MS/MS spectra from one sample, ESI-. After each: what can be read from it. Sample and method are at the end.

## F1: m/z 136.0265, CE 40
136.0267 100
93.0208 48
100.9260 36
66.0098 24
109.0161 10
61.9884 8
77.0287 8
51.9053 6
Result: Composition C4H2N5O-; not identified further. RT 72 s.

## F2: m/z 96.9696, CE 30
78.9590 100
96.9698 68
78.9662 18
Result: Composition H2O4P-; not identified further. Possibly formed in the source. RT 73 s.
Annotated peaks: 78.9590 = O3P- (loss of H2O); 96.9698 = H2O4P- (precursor)

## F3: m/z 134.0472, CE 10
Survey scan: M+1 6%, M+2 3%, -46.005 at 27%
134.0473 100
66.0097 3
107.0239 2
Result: Composition C5H4N5-; not identified further. RT 76 s.

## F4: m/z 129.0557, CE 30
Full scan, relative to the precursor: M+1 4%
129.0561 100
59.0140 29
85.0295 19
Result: Composition C6H9O3-; not identified further. RT 82 s.
Annotated peaks: 59.0140 = C2H3O2- (loss of C4H6O); 85.0295 = C4H5O2- (loss of C2H4O); 129.0561 = C6H9O3- (precursor)

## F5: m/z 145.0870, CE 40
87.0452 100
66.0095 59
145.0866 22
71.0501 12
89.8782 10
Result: Composition C7H13O3-; not identified further. RT 84 s.
Annotated peaks: 71.0501 = C4H7O- (loss of C3H6O2); 87.0452 = C4H7O2- (loss of C3H6O); 145.0866 = C7H13O3- (precursor)

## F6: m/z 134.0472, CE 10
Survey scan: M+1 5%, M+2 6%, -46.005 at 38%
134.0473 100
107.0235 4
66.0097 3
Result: Composition C5H4N5-; not identified further. RT 87 s.

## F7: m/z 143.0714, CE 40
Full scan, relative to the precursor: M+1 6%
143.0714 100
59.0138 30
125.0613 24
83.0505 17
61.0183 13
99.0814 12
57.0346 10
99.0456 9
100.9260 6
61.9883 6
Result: Composition C7H11O3-; not identified further. RT 89 s.
Annotated peaks: 57.0346 = C3H5O- (loss of C4H6O2); 59.0138 = C2H3O2- (loss of C5H8O); 83.0505 = C5H7O- (loss of C2H4O2); 99.0456 = C5H7O2- (loss of C2H4O); 99.0814 = C6H11O- (loss of CO2); 125.0613 = C7H9O2- (loss of H2O); 143.0714 = C7H11O3- (precursor)

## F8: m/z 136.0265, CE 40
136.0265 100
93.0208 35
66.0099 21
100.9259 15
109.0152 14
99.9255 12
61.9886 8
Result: Composition C4H2N5O-; not identified further. RT 91 s.

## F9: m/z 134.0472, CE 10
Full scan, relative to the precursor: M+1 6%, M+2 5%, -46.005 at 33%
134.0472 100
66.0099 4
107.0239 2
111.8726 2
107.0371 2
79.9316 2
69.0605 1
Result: Composition C5H4N5-; not identified further. RT 92 s.
Annotated peaks: 107.0371 = C4H3N4- (loss of HCN); 134.0472 = C5H4N5- (precursor)

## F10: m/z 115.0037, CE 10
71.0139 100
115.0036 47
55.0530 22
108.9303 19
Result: Ion C4H3O4-, likely [M-H]- of C4H4O4; structure open. RT 96 s.
Annotated peaks: 71.0139 = C3H3O2- (loss of CO2); 115.0036 = C4H3O4- (precursor)
Ranked candidates for C4H4O4 [M-H]-: 0.43 Fumaric acid, O=C(O)C=CC(=O)O; 0.09 2-oxooxetane-3-carboxylic acid, O=C(O)C1COC1=O; 0.05 3-hydroxy-4-oxobut-2-enoic acid, O=CC(O)=CC(=O)O; 0.43 other

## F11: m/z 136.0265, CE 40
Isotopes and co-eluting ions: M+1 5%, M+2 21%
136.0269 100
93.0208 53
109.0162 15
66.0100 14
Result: Ion C4H2N5O-, likely [M-H]- of C4H3N5O; structure open. RT 96 s.

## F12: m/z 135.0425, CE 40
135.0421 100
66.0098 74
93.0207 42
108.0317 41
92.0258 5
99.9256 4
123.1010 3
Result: Ion C4H3N6-, likely [M-H]- of C4H4N6; structure open. RT 97 s.
Ranked candidates for C4H4N6 [M-H]-: 0.08 [1,2,4]triazolo[1,5-a][1,3,5]triazin-7-amine, Nc1ncnc2ncnn12; 0.04 4,6-diamino-1,3,5-triazine-2-carbonitrile, N#Cc1nc(N)nc(N)n1; 0.88 other

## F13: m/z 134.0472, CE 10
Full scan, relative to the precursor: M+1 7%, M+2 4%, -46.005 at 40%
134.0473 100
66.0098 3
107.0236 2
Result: Composition C5H4N5-; not identified further. RT 97 s.

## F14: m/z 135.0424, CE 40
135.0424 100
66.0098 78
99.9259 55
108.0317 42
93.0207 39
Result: Ion C4H3N6-, likely [M-H]- of C4H4N6; structure open. RT 103 s.
Ranked candidates for C4H4N6 [M-H]-: 0.05 [1,2,4]triazolo[1,5-a][1,3,5]triazin-7-amine, Nc1ncnc2ncnn12; 0.05 4,6-diamino-1,3,5-triazine-2-carbonitrile, N#Cc1nc(N)nc(N)n1; 0.03 N=c1nc2nc[nH]nc-2[nH]1 (in silico); 0.87 other

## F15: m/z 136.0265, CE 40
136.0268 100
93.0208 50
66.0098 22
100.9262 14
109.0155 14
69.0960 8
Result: Ion C4H2N5O-, likely [M-H]- of C4H3N5O; structure open. RT 104 s.

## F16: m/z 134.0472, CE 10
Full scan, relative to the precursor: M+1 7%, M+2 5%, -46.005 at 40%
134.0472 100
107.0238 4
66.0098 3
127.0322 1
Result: Composition C5H4N5-; not identified further. RT 108 s.

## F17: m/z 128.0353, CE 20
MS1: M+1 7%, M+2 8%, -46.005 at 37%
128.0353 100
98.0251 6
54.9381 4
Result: Composition C5H6NO3-; not identified further. Possibly formed in the source. RT 108 s.
Annotated peaks: 98.0251 = C4H4NO2- (loss of CH2O); 128.0353 = C5H6NO3- (precursor)

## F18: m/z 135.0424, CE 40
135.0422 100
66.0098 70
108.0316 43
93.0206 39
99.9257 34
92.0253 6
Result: Ion C4H3N6-, likely [M-H]- of C4H4N6; structure open. RT 108 s.
Ranked candidates for C4H4N6 [M-H]-: 0.05 [1,2,4]triazolo[1,5-a][1,3,5]triazin-7-amine, Nc1ncnc2ncnn12; 0.05 4,6-diamino-1,3,5-triazine-2-carbonitrile, N#Cc1nc(N)nc(N)n1; 0.03 N=c1nc2nc[nH]nc-2[nH]1 (in silico); 0.87 other

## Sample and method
Instrument: Thermo Orbitrap Exploris 120
Run type: pooled QC
Sample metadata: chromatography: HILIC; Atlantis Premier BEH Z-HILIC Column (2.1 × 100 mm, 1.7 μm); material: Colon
Dataset: Metabolic Flux Analysis of Glycolysis and the Pentose Phosphate Pathway Using U-¹³C-Glucose Stable Isotope Tracing in WT type and TIGAR-knockout HIEC-6 cells
